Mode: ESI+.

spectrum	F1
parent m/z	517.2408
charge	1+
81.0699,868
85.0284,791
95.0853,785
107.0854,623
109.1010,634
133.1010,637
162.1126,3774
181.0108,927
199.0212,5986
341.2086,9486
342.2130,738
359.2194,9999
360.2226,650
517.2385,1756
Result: Ion C26H38NaO9+, likely [M+Na]+ of C26H38O9; structure open. Confidence 0.96. tR 279 s.
Chance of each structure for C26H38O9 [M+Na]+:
  CC12CCC3C(CCC4C(C)(C(=O)OC5OC(C(=O)O)C(O)C(O)C5O)CCCC34C)(CC1=O)C2 (in silico): 7%
  Virescenoside Z8, C=CC1(C)C=C2C=CC3C(C)(CC(O)C(O)C3(C)COC3OC(C(=O)O)C(O)C(O)C3O)C2CC1: 5%
  something else: 88%
Peaks:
  517.2385 C26H38NaO9+ (precursor)
  359.2194 C20H32NaO4+
  341.2086 C20H30NaO3+
  199.0212 C6H8NaO6+
  181.0108 C6H6NaO5+
  133.1010 C10H13+
  109.1010 C8H13+
  107.0854 C8H11+
  95.0853 C7H11+
  85.0284 C4H5O2+
  81.0699 C6H9+

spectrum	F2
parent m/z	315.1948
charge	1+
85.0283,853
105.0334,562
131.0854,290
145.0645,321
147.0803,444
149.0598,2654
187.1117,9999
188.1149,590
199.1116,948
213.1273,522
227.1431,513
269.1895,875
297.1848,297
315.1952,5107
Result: Level 3: C20H26O3 | [M+H]+ | 1,4a-dimethyl-9-oxo-7-propan-2-yl-3,4,10,10a-tetrahydro-2H-phenanthrene-1-carboxylic acid or isomer | CC(C)c1ccc2c(c1)C(=O)CC1C(C)(C(=O)O)CCCC21C. Class: Prenol lipids. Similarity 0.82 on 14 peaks. tR 298 s.
Peaks:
  315.1952 C20H27O3+ (precursor)
  269.1895 C19H25O+
  227.1431 C16H19O+
  213.1273 C15H17O+
  199.1116 C14H15O+
  187.1117 C13H15O+
  147.0803 C10H11O+
  145.0645 C10H9O+
  131.0854 C10H11+

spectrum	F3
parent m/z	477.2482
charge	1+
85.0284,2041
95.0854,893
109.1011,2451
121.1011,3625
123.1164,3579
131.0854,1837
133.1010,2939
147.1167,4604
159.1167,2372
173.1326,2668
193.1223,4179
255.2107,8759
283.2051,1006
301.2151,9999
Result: The ion is C26H37O8+. Confidence 0.96. tR 341 s.
Peaks:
  301.2151 C20H29O2+
  283.2051 C20H27O+
  255.2107 C19H27+
  193.1223 C12H17O2+
  173.1326 C13H17+
  159.1167 C12H15+
  147.1167 C11H15+
  133.1010 C10H13+
  131.0854 C10H11+
  123.1164 C9H15+
  121.1011 C9H13+
  109.1011 C8H13+
  95.0854 C7H11+
  85.0284 C4H5O2+

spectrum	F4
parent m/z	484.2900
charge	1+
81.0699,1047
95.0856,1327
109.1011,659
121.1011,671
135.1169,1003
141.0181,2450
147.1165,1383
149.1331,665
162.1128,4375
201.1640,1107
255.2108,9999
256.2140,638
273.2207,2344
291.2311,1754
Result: The ion is C25H42NO8+. Likely class: Steroids and steroid derivatives. Confidence 1.00. tR 314 s.
Peaks:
  291.2311 C19H31O2+
  273.2207 C19H29O+
  255.2108 C19H27+
  201.1640 C15H21+
  162.1128 C7H16NO3+
  149.1331 C11H17+
  147.1165 C11H15+
  141.0181 C6H5O4+
  135.1169 C10H15+
  121.1011 C9H13+
  109.1011 C8H13+
  95.0856 C7H11+
  81.0699 C6H9+

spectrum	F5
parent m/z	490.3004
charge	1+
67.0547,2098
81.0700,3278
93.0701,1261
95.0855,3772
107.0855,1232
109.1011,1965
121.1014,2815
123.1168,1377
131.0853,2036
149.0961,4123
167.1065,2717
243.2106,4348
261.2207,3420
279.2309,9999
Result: Ion C24H44NO9+, likely [M+NH4]+ of C24H40O9; structure open. Likely class: Fatty Acyls. Confidence 0.96. tR 306 s.
Peaks:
  279.2309 C18H31O2+
  261.2207 C18H29O+
  243.2106 C18H27+
  167.1065 C10H15O2+
  149.0961 C10H13O+
  131.0853 C10H11+
  123.1168 C9H15+
  121.1014 C9H13+
  109.1011 C8H13+
  107.0855 C8H11+
  95.0855 C7H11+
  93.0701 C7H9+
  81.0700 C6H9+
  67.0547 C5H7+

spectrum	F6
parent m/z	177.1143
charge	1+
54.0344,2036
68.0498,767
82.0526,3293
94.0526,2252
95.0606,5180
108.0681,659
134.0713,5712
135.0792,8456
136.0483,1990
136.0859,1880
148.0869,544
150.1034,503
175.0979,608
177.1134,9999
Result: Ion C9H13N4+, likely [M+H]+ of C9H12N4; structure open. Confidence 0.91. tR 640 s.
Peaks:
  177.1134 C9H13N4+ (precursor)
  150.1034 C8H12N3+
  148.0869 C8H10N3+
  136.0859 C7H10N3+
  135.0792 C7H9N3+•
  134.0713 C7H8N3+
  95.0606 C5H7N2+
  94.0526 C5H6N2+•
  68.0498 C4H6N+
  54.0344 C3H4N+

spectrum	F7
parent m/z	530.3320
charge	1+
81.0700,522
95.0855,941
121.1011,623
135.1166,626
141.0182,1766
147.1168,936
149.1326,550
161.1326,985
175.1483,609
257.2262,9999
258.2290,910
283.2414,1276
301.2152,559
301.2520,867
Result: Ion C27H48NO9+, likely [M+NH4]+ of C27H44O9; structure open. Likely class: Steroids and steroid derivatives. Confidence 0.93. tR 269 s.
Chance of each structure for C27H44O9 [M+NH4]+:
  Pregnanetriol 3a-O-b-glucuronide, CC(O)C1(O)CCC2C3CCC4CC(OC5OC(C(=O)O)C(O)C(O)C5O)CCC4(C)C3CCC21C: 36%
  CC(O)C1CCC2C3CC(OC4OC(C(=O)O)C(O)C(O)C4O)C4CC(O)CCC4(C)C3CCC12C: 7%
  CC(O)C1CCC2C3CC(O)C4CC(OC5OC(C(=O)O)C(O)C(O)C5O)CCC4(C)C3CCC12C: 6%
  CC12CCC(O)CC1CCC1C2CCC2(C)C(C(CO)OC3OC(C(=O)O)C(O)C(O)C3O)CCC12: 4%
  something else: 47%
Peaks:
  301.2520 C21H33O+
  283.2414 C21H31+
  257.2262 C19H29+
  175.1483 C13H19+
  161.1326 C12H17+
  149.1326 C11H17+
  147.1168 C11H15+
  141.0182 C6H5O4+
  135.1166 C10H15+
  121.1011 C9H13+
  95.0855 C7H11+
  81.0700 C6H9+

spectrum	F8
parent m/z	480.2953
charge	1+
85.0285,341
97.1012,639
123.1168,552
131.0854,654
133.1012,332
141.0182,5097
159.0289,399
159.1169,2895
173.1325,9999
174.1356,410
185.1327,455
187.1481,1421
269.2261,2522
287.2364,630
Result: Ion C26H42NO7+, likely [M+NH4]+ of C26H38O7; structure open. Likely class: Prenol lipids. Confidence 0.99. tR 345 s.
Chance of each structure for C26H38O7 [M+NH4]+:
  CC(C)c1ccc2c(c1)CCC1C(C)(COC3OC(C(=O)O)C(O)C(O)C3O)CCCC21C (in silico): 16%
  something else: 84%
Peaks:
  287.2364 C20H31O+
  269.2261 C20H29+
  187.1481 C14H19+
  185.1327 C14H17+
  173.1325 C13H17+
  159.1169 C12H15+
  141.0182 C6H5O4+
  131.0854 C10H11+
  123.1168 C9H15+
  97.1012 C7H13+

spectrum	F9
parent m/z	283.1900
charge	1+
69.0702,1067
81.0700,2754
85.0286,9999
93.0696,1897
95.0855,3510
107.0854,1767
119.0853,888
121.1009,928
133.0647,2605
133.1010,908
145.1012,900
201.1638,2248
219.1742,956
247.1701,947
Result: The ion is C16H27O4+. Another ion of the same compound would help confirm this. Confidence 0.97. tR 299 s.
Peaks:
  247.1701 C16H23O2+
  219.1742 C15H23O+
  201.1638 C15H21+
  145.1012 C11H13+
  133.1010 C10H13+
  133.0647 C9H9O+
  121.1009 C9H13+
  119.0853 C9H11+
  107.0854 C8H11+
  95.0855 C7H11+
  93.0696 C7H9+
  85.0286 C4H5O2+
  81.0700 C6H9+
  69.0702 C5H9+

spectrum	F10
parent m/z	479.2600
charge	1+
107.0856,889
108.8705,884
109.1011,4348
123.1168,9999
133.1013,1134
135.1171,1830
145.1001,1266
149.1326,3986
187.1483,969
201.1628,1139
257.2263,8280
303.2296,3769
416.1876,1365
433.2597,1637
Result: The ion is C26H39O8+. Confidence 0.99. tR 352 s.
Peaks:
  433.2597 C25H37O6+
  257.2263 C19H29+
  201.1628 C15H21+
  187.1483 C14H19+
  149.1326 C11H17+
  135.1171 C10H15+
  133.1013 C10H13+
  123.1168 C9H15+
  109.1011 C8H13+
  107.0856 C8H11+

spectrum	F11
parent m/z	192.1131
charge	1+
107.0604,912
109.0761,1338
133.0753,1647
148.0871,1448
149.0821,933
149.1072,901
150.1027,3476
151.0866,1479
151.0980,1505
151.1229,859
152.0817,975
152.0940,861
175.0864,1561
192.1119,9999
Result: Tentative composition C10H14N3O+. Confidence 0.78. tR 704 s.
Peaks:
  192.1119 C10H14N3O+ (precursor)
  175.0864 C10H11N2O+
  152.0940 C8H12N2O+•
  152.0817 C7H10N3O+
  151.0866 C8H11N2O+
  150.1027 C8H12N3+
  149.1072 C9H13N2+
  148.0871 C8H10N3+
  133.0753 C8H9N2+
  109.0761 C6H9N2+
  107.0604 C6H7N2+

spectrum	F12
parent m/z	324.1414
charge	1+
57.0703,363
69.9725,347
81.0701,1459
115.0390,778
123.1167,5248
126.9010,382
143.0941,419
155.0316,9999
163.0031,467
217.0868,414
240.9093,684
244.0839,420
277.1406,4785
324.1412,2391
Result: Ion C14H23NNaO6+, likely [M+Na]+ of C14H23NO6; structure open. Likely class: Fatty Acyls. Confidence 0.94. tR 331 s.
Peaks:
  324.1412 C14H23NNaO6+ (precursor)
  217.0868 C13H13O3+
  155.0316 C5H8NaO4+
  123.1167 C9H15+
  115.0390 C5H7O3+
  81.0701 C6H9+

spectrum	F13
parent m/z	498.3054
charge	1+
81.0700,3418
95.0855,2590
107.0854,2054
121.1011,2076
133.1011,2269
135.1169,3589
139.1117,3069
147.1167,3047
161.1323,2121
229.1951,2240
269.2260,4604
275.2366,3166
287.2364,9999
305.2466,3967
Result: Ion C26H44NO8+, likely [M+NH4]+ of C26H40O8; structure open. Confidence 0.92. tR 289 s.
Peaks:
  305.2466 C20H33O2+
  287.2364 C20H31O+
  275.2366 C19H31O+
  269.2260 C20H29+
  229.1951 C17H25+
  161.1323 C12H17+
  147.1167 C11H15+
  139.1117 C9H15O+
  135.1169 C10H15+
  133.1011 C10H13+
  121.1011 C9H13+
  107.0854 C8H11+
  95.0855 C7H11+
  81.0700 C6H9+

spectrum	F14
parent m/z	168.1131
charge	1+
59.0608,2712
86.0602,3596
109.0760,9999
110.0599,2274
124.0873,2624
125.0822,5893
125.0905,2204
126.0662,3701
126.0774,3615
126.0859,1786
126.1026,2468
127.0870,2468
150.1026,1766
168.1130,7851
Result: The ion is C8H14N3O+. Confidence 0.96. tR 709 s.
Peaks:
  168.1130 C8H14N3O+ (precursor)
  150.1026 C8H12N3+
  127.0870 C6H11N2O+
  126.1026 C6H12N3+
  126.0662 C5H8N3O+
  124.0873 C6H10N3+
  110.0599 C6H8NO+
  109.0760 C6H9N2+
  86.0602 C4H8NO+
  59.0608 C2H7N2+

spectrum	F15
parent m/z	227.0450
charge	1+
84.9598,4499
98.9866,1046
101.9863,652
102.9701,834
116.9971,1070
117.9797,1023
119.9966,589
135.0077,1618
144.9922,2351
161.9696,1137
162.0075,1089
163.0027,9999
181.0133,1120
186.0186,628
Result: No confident match or formula. tR 350 s.

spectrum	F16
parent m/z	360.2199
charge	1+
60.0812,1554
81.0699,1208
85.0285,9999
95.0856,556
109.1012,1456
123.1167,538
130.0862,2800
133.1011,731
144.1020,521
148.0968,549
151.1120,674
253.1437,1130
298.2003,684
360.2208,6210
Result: Tentative composition C18H34NO4S+. Confidence 0.81. tR 271 s.
Peaks:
  360.2208 C18H34NO4S+ (precursor)
  298.2003 C16H28NO4+
  253.1437 C14H21O4+
  151.1120 C10H15O+
  148.0968 C6H14NO3+
  144.1020 C7H14NO2+
  133.1011 C10H13+
  130.0862 C6H12NO2+
  123.1167 C9H15+
  109.1012 C8H13+
  95.0856 C7H11+
  85.0285 C4H5O2+
  81.0699 C6H9+
  60.0812 C3H10N+

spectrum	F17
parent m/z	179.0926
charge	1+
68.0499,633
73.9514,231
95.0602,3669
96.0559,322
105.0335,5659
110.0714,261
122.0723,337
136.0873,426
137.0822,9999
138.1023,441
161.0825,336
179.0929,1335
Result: Tentative composition C8H11N4O+. Confidence 0.82. tR 601 s.
Peaks:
  179.0929 C8H11N4O+ (precursor)
  137.0822 C6H9N4+
  136.0873 C7H10N3+
  95.0602 C5H7N2+
  68.0499 C4H6N+

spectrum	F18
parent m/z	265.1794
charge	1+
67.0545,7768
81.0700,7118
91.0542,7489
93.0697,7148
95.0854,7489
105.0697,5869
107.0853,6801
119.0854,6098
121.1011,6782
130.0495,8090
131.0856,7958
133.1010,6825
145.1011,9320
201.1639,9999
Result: The ion is C16H25O3+. Confidence 1.00. tR 299 s.
Peaks:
  201.1639 C15H21+
  145.1011 C11H13+
  133.1010 C10H13+
  131.0856 C10H11+
  121.1011 C9H13+
  119.0854 C9H11+
  107.0853 C8H11+
  105.0697 C8H9+
  95.0854 C7H11+
  93.0697 C7H9+
  91.0542 C7H7+
  81.0700 C6H9+
  67.0545 C5H7+

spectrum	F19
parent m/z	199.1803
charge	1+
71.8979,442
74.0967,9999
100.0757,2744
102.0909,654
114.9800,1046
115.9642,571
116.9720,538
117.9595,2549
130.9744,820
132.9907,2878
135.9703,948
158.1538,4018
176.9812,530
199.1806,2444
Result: The ion is C11H23N2O+. Likely class: Organic carbonic acids and derivatives. Confidence 1.00. tR 528 s.
Peaks:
  199.1806 C11H23N2O+ (precursor)
  158.1538 C9H20NO+
  102.0909 C5H12NO+
  100.0757 C5H10NO+
  74.0967 C4H12N+

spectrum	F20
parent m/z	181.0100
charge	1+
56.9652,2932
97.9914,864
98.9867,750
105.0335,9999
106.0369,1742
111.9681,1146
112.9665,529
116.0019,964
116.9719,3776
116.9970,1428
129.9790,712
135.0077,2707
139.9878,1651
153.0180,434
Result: No confident match or formula. tR 377 s.

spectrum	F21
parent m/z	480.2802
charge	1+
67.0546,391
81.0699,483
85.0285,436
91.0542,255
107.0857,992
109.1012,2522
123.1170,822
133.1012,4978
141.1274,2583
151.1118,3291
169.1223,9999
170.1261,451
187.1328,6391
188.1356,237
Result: Ion C22H42NO10+, likely [M+NH4]+ of C22H38O10; structure open. Likely class: Fatty Acyls. Confidence 0.96. tR 333 s.
Peaks:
  187.1328 C10H19O3+
  169.1223 C10H17O2+
  151.1118 C10H15O+
  141.1274 C9H17O+
  133.1012 C10H13+
  123.1170 C9H15+
  109.1012 C8H13+
  107.0857 C8H11+
  85.0285 C4H5O2+
  81.0699 C6H9+

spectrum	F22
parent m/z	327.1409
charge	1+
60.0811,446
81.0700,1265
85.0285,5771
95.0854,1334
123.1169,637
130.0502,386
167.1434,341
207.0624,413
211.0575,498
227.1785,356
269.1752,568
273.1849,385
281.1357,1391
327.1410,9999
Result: Ion C14H24NaO7+, likely [M+Na]+ of C14H24O7; structure open. Likely class: Carboxylic acids and derivatives. Confidence 0.98. tR 290 s.
Chance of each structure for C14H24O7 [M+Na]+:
  1,3-Dibutyl citrate, CCCCOC(=O)CC(O)(CC(=O)OCCCC)C(=O)O: 14%
  CC(C)COC(=O)CC(O)(CC(=O)OCC(C)C)C(=O)O: 4%
  something else: 82%
Peaks:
  327.1410 C14H24NaO7+ (precursor)
  281.1357 C13H22NaO5+
  211.0575 C8H12NaO5+
  207.0624 C9H12NaO4+
  167.1434 C11H19O+
  123.1169 C9H15+
  95.0854 C7H11+
  85.0285 C4H5O2+
  81.0700 C6H9+

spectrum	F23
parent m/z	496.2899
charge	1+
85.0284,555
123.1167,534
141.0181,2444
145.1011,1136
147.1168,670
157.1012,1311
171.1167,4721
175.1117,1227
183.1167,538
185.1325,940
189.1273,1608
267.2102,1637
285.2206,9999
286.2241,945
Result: Ion C26H42NO8+, likely [M+NH4]+ of C26H38O8; structure open. Confidence 0.95. tR 275 s.
Peaks:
  285.2206 C20H29O+
  267.2102 C20H27+
  189.1273 C13H17O+
  185.1325 C14H17+
  183.1167 C14H15+
  175.1117 C12H15O+
  171.1167 C13H15+
  157.1012 C12H13+
  147.1168 C11H15+
  145.1011 C11H13+
  141.0181 C6H5O4+
  123.1167 C9H15+
  85.0284 C4H5O2+

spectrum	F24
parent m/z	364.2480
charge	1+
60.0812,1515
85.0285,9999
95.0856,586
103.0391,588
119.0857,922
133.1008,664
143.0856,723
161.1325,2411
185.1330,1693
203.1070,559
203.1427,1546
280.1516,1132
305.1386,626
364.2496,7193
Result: The ion is C21H34NO4+. Likely class: Fatty Acyls. Confidence 1.00. tR 279 s.
Peaks:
  364.2496 C21H34NO4+ (precursor)
  203.1427 C14H19O+
  203.1070 C13H15O2+
  185.1330 C14H17+
  161.1325 C12H17+
  143.0856 C11H11+
  133.1008 C10H13+
  119.0857 C9H11+
  103.0391 C4H7O3+
  95.0856 C7H11+
  85.0285 C4H5O2+
  60.0812 C3H10N+

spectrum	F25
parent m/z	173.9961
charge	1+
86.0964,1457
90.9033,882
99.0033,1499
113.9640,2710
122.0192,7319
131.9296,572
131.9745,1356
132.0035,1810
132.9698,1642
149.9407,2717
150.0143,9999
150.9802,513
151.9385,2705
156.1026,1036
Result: Unassigned. tR 318 s.

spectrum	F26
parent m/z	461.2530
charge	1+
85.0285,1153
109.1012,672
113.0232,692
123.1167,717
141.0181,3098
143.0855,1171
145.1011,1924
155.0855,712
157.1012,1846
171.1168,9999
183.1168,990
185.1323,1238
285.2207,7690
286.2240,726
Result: The ion is C26H37O7+. Confidence 0.95. tR 274 s.
Peaks:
  285.2207 C20H29O+
  185.1323 C14H17+
  183.1168 C14H15+
  171.1168 C13H15+
  157.1012 C12H13+
  155.0855 C12H11+
  145.1011 C11H13+
  143.0855 C11H11+
  141.0181 C6H5O4+
  123.1167 C9H15+
  113.0232 C5H5O3+
  109.1012 C8H13+
  85.0285 C4H5O2+

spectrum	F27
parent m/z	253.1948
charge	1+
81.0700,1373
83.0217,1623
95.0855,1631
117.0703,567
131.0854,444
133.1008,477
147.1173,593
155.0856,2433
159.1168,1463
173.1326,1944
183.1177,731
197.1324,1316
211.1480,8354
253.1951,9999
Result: The ion is C19H25+. Confidence 1.00. tR 318 s.
Peaks:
  253.1951 C19H25+ (precursor)
  211.1480 C16H19+
  197.1324 C15H17+
  183.1177 C14H15+
  173.1326 C13H17+
  159.1168 C12H15+
  155.0856 C12H11+
  147.1173 C11H15+
  133.1008 C10H13+
  131.0854 C10H11+
  117.0703 C9H9+
  95.0855 C7H11+
  81.0700 C6H9+

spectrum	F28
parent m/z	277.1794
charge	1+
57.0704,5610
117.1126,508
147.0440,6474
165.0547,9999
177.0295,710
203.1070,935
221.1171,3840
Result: The ion is C17H25O3+. Likely class: Cinnamic acids and derivatives. Confidence 1.00. tR 357 s.
Peaks:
  221.1171 C13H17O3+
  203.1070 C13H15O2+
  165.0547 C9H9O3+
  147.0440 C9H7O2+
  57.0704 C4H9+

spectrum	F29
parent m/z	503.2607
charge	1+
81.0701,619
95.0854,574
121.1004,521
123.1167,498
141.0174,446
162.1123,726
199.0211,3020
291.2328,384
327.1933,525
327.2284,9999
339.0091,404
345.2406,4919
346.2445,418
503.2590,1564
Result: Ion C26H40NaO8+, likely [M+Na]+ of C26H40O8; structure open. Confidence 0.97. tR 290 s.
Peaks:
  503.2590 C26H40NaO8+ (precursor)
  327.2284 C20H32NaO2+
  327.1933 C19H28NaO3+
  199.0211 C6H8NaO6+
  141.0174 C6H5O4+
  123.1167 C9H15+
  121.1004 C9H13+
  95.0854 C7H11+
  81.0701 C6H9+

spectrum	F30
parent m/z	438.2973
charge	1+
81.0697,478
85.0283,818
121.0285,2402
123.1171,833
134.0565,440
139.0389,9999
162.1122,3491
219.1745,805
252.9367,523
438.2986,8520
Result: The ion is C26H41NNaO3+. Another ion of the same compound would help confirm this. Confidence 0.98. tR 305 s.
Peaks:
  438.2986 C26H41NNaO3+ (precursor)
  219.1745 C15H23O+
  162.1122 C7H16NO3+
  139.0389 C7H7O3+
  123.1171 C9H15+
  121.0285 C7H5O2+
  85.0283 C4H5O2+
  81.0697 C6H9+

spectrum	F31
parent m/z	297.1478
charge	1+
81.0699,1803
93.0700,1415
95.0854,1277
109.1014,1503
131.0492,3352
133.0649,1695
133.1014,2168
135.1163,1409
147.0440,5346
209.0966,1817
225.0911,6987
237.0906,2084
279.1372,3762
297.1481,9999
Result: Tentative composition C19H21O3+. Confidence 0.59. tR 283 s.
Peaks:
  297.1481 C19H21O3+ (precursor)
  279.1372 C19H19O2+
  237.0906 C16H13O2+
  225.0911 C15H13O2+
  209.0966 C15H13O+
  147.0440 C9H7O2+
  135.1163 C10H15+
  133.1014 C10H13+
  133.0649 C9H9O+
  131.0492 C9H7O+
  109.1014 C8H13+
  95.0854 C7H11+
  93.0700 C7H9+
  81.0699 C6H9+

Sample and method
Organism or sample type: Homo sapiens
Instrument: Q Exactive
Study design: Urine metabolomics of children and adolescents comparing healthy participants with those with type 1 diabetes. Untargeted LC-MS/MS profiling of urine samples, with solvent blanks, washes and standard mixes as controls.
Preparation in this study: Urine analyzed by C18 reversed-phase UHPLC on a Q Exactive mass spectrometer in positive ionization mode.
Method: C18 RP-UHPLC positive mode, Q Exactive
Material: urine
Clinical group: healthy
Study: SEED Grants - - Urine
Tags: GNPS, Urine, SEED Grants, Metabolomics
MassIVE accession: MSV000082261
